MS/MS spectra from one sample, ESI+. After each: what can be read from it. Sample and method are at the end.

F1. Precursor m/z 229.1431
55.0180 10 C3H3O+ (C9H18O3 lost)
55.0544 87 C4H7+ (C8H14O4 lost)
67.0542 17 C5H7+ (C7H14O4 lost)
69.0334 9 C4H5O+ (C8H16O3 lost)
69.0699 14 C5H9+ (C7H12O4 lost)
79.0541 20 C6H7+ (C6H14O4 lost)
81.0699 17 C6H9+ (C6H12O4 lost)
83.0492 7 C5H7O+ (C7H14O3 lost)
83.0854 57 C6H11+ (C6H10O4 lost)
97.1012 100 C7H13+ (C5H8O4 lost)
107.0855 28 C8H11+ (C4H10O4 lost)
109.1007 5 C8H13+ (C4H8O4 lost)
125.0960 73 C8H13O+ (C4H8O3 lost)
135.0802 7 C9H11O+ (C3H10O3 lost)
153.0901 7 C9H13O2+ (C3H8O2 lost)
189.1116 35 C9H17O4+ (C3H4 lost)
193.1221 8 C12H17O2+ (2 H2O lost)
229.1432 92 C12H21O4+ (precursor)
Annotation?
Composition C12H21O4+; not identified further. Eluted at 331 s.

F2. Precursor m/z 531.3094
81.0698 9 C6H9+
95.0855 12 C7H11+
108.0112 8 C2H6NO2S+
126.0218 98 C2H8NO3S+
145.1012 9 C11H13+
157.1012 10
159.1165 9 C12H15+
199.1477 8 C15H19+
209.1311 10
227.1420 8 C16H19O+
317.2264 10
335.2354 25
353.2467 15
371.2574 8 C24H35O3+ (C2H12N2O4S lost)
460.2508 29 C26H38NO4S+ (H9NO3 lost)
478.2612 54 C26H40NO5S+ (2 H2O + NH3 lost)
496.2722 100 C26H42NO6S+ (H2O + NH3 lost)
514.2805 8
Which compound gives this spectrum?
Level 3: related to the [M+NH4]+ ion of a known compound, CC(CCC(=O)O)C1CCC2C3C(O)CC4CC(NCCS(=O)(=O)O)CCC4(C)C3CCC12C, with +O -H2 (+13.9793 Da). Formula C26H43NO7S, [M+NH4]+. Most simply CH2 oxidized to a carbonyl, position undetermined. The scaffold is a hypothesis. Eluted at 330 s.

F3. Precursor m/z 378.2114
55.0544 6 C4H7+
69.0698 28 C5H9+
79.0542 3
83.0854 6 C6H11+
87.0438 11 C4H7O2+
97.0649 5 C6H9O+
97.1010 10 C7H13+
115.0390 8 C5H7O3+
125.0598 3
125.0961 10 C8H13O+
143.0701 18 C7H11O3+
161.0808 5 C7H13O4+
173.0807 10 C8H13O4+
189.1120 6 C9H17O4+ (C8H15NO4 lost)
193.1224 3
201.1123 5 C10H17O4+ (C7H15NO4 lost)
229.1430 100 C12H21O4+ (C5H11NO4 lost)
247.1539 3
Annotation?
Ion C17H32NO8+, likely [M+NH4]+ of C17H28O8; structure open. Class: Carboxylic acids and derivatives. Eluted at 329 s.
Candidates for C17H28O8 [M+NH4]+, with the chance of each: CC(C)(COC(=O)CCCCCC(=O)O)COC(=O)CCCC(=O)O (in silico) 0.15; other 0.85

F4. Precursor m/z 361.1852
69.0698 50 C5H9+
73.0646 3
79.0541 7 C6H7+
87.0440 11 C4H7O2+
97.0647 12 C6H9O+
115.0390 8 C5H7O3+
115.0750 3
123.0802 10 C8H11O+
125.0595 4
143.0702 31 C7H11O3+
151.0755 4 C9H11O2+
161.0805 11 C7H13O4+
169.0855 4 C9H13O3+ (C8H16O5 lost)
187.0964 6 C9H15O4+ (C8H14O4 lost)
201.1123 10 C10H17O4+ (C7H12O4 lost)
215.1278 3
229.1431 100 C12H21O4+ (C5H8O4 lost)
247.1532 3
Best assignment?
Tentative composition C17H29O8+. Eluted at 327 s.

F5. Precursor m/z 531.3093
81.0699 8 C6H9+
93.0698 9 C7H9+
95.0854 11 C7H11+
105.0697 8 C8H9+
107.0853 8 C8H11+
108.0114 7 C2H6NO2S+
119.0853 9 C9H11+
126.0219 100 C2H8NO3S+
147.1164 7 C11H15+
157.1011 9 C12H13+
159.1164 9 C12H15+
317.2264 9
335.2361 25
353.2471 16
371.2565 9
460.2509 18 C26H38NO4S+ (H9NO3 lost)
478.2616 39 C26H40NO5S+ (2 H2O + NH3 lost)
496.2720 85 C26H42NO6S+ (H2O + NH3 lost)
Identity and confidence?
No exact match. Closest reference: a known compound, CC(CCC(=O)O)C1CCC2C3C(O)CC4CC(NCCS(=O)(=O)O)CCC4(C)C3CC(O)C12C ([M+NH4]+ 533.3255), shifted by -2.0157 (-H2). Likely C26H43NO7S, observed as [M+NH4]+. Most simply two fewer hydrogens (one more ring or double bond), position undetermined. The scaffold is a hypothesis. Eluted at 326 s.

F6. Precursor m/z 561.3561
119.0854 8 C9H11+
126.0219 52 C2H8NO3S+
145.1009 8 C11H13+
159.1166 9 C12H15+
171.1168 8 C13H15+
199.1475 7 C15H19+
208.0635 7 C7H14NO4S+
209.1322 15
211.1471 6 C16H19+
213.1632 8 C16H21+
227.1426 8 C16H19O+
227.1786 7 C17H23+
319.2419 20 C16H35N2O2S+
337.2517 35 C16H37N2O3S+
462.2664 100 C26H40NO4S+ (C2H13NO3 lost)
480.2784 51 C26H42NO5S+ (C2H11NO2 lost)
498.2881 13 C26H44NO6S+ (C2H9NO lost)
561.3552 10 C28H53N2O7S+ (precursor)
Best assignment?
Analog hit: Taurocholic acid | CC(CCC(=O)NCCS(=O)(=O)O)C1CCC2C3C(O)CC4CC(O)CCC4(C)C3CC(O)C12C | [M+NH4]+ | delta +28.0313 | +C2H4. Formula C28H49NO7S, [M+NH4]+. Treat the relationship as a lead only. Eluted at 340 s.

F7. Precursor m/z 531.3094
81.0697 9 C6H9+
95.0855 13 C7H11+
105.0699 8 C8H9+
108.0113 9 C2H6NO2S+
126.0218 100 C2H8NO3S+
157.1007 13 C12H13+
159.1163 12 C12H15+
197.1324 8 C15H17+
199.1481 8 C15H19+
209.1323 10
227.1420 10 C16H19O+
235.1476 9
317.2263 10
335.2354 29
353.2468 17
460.2493 26 C23H40O7S+•
478.2612 55 C26H40NO5S+ (2 H2O + NH3 lost)
496.2719 92 C26H42NO6S+ (H2O + NH3 lost)
Which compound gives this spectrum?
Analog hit: a known compound | CC(CCC(=O)O)C1CCC2C3C(O)CC4CC(NCCS(=O)(=O)O)CCC4(C)C3CC(O)C12C | [M+NH4]+ | delta -2.0157 | -H2. Likely C26H43NO7S, observed as [M+NH4]+. Reads as two fewer hydrogens (one more ring or double bond). Treat the relationship as a lead only. Eluted at 333 s.

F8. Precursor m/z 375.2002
55.0543 15 C4H7+
69.0698 81 C5H9+
73.0647 7 C4H9O+
79.0541 9 C6H7+
83.0490 8 C5H7O+
97.0648 15 C6H9O+
101.0595 14 C5H9O2+
107.0851 4 C8H11+
111.0439 12 C6H7O2+
125.0596 9 C7H9O2+
125.0953 5 C8H13O+
129.0549 7 C6H9O3+
143.0701 40 C7H11O3+
161.0805 12 C7H13O4+
215.1274 23 C11H19O4+ (C7H12O4 lost)
229.1432 100 C12H21O4+ (C6H10O4 lost)
347.1588 4
357.1920 4
Annotation?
Composition C18H31O8+; not identified further. Class: Carboxylic acids and derivatives. Eluted at 338 s.

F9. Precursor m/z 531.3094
93.0697 13 C7H9+
95.0854 15 C7H11+
105.0697 12 C8H9+
126.0219 100 C2H8NO3S+
145.1008 12 C11H13+
157.1010 12 C12H13+
159.1165 13 C12H15+
199.1482 10 C15H19+
208.0637 13
209.1320 16
227.1431 12 C16H19O+
317.2254 17
335.2354 44
353.2470 16
460.2517 51 C26H38NO4S+ (H9NO3 lost)
478.2619 85 C26H40NO5S+ (2 H2O + NH3 lost)
496.2722 90 C26H42NO6S+ (H2O + NH3 lost)
514.2828 15 C26H44NO7S+ (NH3 lost)
What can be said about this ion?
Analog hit: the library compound | CC(CCC(=O)O)C1CCC2C3C(O)CC4CC(NCCS(=O)(=O)O)CCC4(C)C3CC(O)C12C | [M+NH4]+ | delta -2.0157 | -H2. So [M+NH4]+ of C26H43NO7S. Likely change: two fewer hydrogens (one more ring or double bond). The formula is firmer than the structure. Eluted at 336 s.

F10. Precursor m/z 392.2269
55.0544 4 C4H7+
69.0698 36 C5H9+
79.0541 4
83.0490 2
97.0646 7 C6H9O+
101.0596 8 C5H9O2+
111.0440 7 C6H7O2+
115.0753 3
125.0595 5 C7H9O2+
129.0544 7 C6H9O3+
143.0701 24 C7H11O3+
147.0653 3
161.0806 9 C7H13O4+
201.1114 4
215.1275 29 C11H19O4+ (C7H15NO4 lost)
229.1431 100 C12H21O4+ (C6H13NO4 lost)
247.1535 4 C12H23O5+ (C6H11NO3 lost)
357.1898 16 C18H29O7+ (H2O + NH3 lost)
What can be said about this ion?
Ion C18H34NO8+, likely [M+NH4]+ of C18H30O8; structure open. Class: Carboxylic acids and derivatives. Eluted at 338 s.

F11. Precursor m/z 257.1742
55.0180 4 C3H3O+
55.0544 43 C4H7+
67.0542 9 C5H7+ (C9H18O4 lost)
69.0335 5 C4H5O+ (C10H20O3 lost)
69.0698 81 C5H9+ (C9H16O4 lost)
79.0541 11 C6H7+ (C8H18O4 lost)
81.0697 9 C6H9+ (C8H16O4 lost)
83.0854 29 C6H11+ (C8H14O4 lost)
93.0698 6 C7H9+ (C7H16O4 lost)
97.1011 58 C7H13+ (C7H12O4 lost)
107.0855 15 C8H11+ (C6H14O4 lost)
125.0960 43 C8H13O+ (C6H12O3 lost)
153.0911 4 C9H13O2+ (C5H12O2 lost)
171.1013 4 C9H15O3+ (C5H10O lost)
189.1119 45 C9H17O4+ (C5H8 lost)
221.1542 6 C14H21O2+ (2 H2O lost)
239.1634 6 C14H23O3+ (H2O lost)
257.1741 100 C14H25O4+ (precursor)
Best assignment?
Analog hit: Azelaic acid | O=C(O)CCCCCCCC(=O)O | [M+H]+ | delta +68.0626 | +C5H8. Formula C14H24O4, [M+H]+. The link is tentative. Eluted at 336 s.

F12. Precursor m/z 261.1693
55.0544 100 C4H7+
69.0698 10 C5H9+ (C8H16O5 lost)
73.0648 23 C4H9O+ (C9H16O4 lost)
81.0699 6 C6H9+ (C7H16O5 lost)
83.0489 35 C5H7O+ (C8H18O4 lost)
83.0854 54 C6H11+ (C7H14O5 lost)
91.0613 9
97.0648 12 C6H9O+ (C7H16O4 lost)
101.0596 19 C5H9O2+ (C8H16O3 lost)
111.0440 79 C6H7O2+ (C7H18O3 lost)
115.0753 61 C6H11O2+ (C7H14O3 lost)
129.0543 38 C6H9O3+ (C7H16O2 lost)
143.0702 42 C7H11O3+ (C6H14O2 lost)
147.0648 22 C6H11O4+ (C7H14O lost)
161.0807 58 C7H13O4+ (C6H12O lost)
175.0963 7 C8H15O4+ (C5H10O lost)
211.1333 13 C12H19O3+ (CH6O2 lost)
229.1430 11 C12H21O4+ (CH4O lost)
Annotation?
Ion C13H25O5+, likely [M+H]+ of C13H24O5; structure open. Eluted at 330 s.
Candidates for C13H24O5 [M+H]+, with the chance of each: 6-O-(6-hydroxyhexyl) 1-O-methyl hexanedioate, COC(=O)CCCCC(=O)OCCCCCCO 0.45; O=C(O)CCCCCC(=O)OCCCCCCO (in silico) 0.06; other 0.49

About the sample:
Species: Mus musculus
Mass spectrometer: Q Exactive
Run details: material: blood serum; genotype: wild type; extract: 70% methanol
Project: BAAT knockout mouse metabolome
